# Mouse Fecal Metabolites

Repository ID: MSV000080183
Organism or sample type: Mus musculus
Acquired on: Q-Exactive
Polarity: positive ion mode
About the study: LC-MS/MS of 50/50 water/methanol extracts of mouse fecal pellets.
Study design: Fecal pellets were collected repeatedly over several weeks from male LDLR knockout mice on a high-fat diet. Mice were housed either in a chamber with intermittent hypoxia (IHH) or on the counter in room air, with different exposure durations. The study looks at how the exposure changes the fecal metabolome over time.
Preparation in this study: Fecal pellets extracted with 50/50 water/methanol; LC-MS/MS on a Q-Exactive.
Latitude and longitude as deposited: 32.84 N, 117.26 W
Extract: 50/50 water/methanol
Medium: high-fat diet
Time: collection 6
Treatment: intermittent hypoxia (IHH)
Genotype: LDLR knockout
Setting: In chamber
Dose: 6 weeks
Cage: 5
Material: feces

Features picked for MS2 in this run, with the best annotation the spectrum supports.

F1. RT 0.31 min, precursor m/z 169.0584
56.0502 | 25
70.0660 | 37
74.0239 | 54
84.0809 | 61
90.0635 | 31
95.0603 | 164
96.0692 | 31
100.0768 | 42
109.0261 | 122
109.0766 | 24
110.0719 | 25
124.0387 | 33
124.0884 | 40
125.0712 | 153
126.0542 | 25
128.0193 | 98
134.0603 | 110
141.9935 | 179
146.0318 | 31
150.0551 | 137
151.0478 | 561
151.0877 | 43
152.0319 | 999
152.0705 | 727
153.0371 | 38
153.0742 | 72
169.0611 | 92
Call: C5H10N2NaO3+; most likely C5H10N2O3 as [M+Na]+. No structure assigned.
Structure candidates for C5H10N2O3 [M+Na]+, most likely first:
- Glutamine, NC(=O)CCC(N)C(=O)O 38%
- something else 62%

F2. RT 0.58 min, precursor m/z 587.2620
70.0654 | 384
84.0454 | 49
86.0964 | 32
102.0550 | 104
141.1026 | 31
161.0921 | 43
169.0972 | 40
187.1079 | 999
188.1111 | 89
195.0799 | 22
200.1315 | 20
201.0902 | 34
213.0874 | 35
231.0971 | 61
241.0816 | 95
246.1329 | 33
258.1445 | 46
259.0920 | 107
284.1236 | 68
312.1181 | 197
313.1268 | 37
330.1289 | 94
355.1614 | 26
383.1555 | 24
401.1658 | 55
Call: C24H39N6O11+; most likely C24H38N6O11 as [M+H]+. No structure assigned. Class: Polypeptides.
Structure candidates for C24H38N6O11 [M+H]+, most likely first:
- CC(NC(=O)C1CCCN1C(=O)C(C)NC(=O)C(C)NC(=O)C(CCC(=O)O)NC(=O)C(N)CCC(=O)O)C(=O)O (in silico) 20%
- something else 80%

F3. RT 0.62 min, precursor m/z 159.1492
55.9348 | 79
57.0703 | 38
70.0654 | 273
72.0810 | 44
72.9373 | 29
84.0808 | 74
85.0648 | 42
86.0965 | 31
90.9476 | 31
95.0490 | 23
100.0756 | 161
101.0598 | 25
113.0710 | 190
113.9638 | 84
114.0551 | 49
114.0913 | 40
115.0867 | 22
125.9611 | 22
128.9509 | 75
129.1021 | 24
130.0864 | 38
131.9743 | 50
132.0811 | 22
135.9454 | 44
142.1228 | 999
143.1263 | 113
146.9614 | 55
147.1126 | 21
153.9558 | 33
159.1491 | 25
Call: C8H19N2O+; most likely C8H18N2O as [M+H]+. No structure assigned.
Structure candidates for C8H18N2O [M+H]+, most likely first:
- N-(3-aminopropyl)pentanamide, CCCCC(=O)NCCCN (in silico) 5%
- putrescine-C4:0, CCCC(=O)NCCCCN 5%
- 5-amino-N-propylpentanamide, CCCNC(=O)CCCCN 3%
- something else 87%
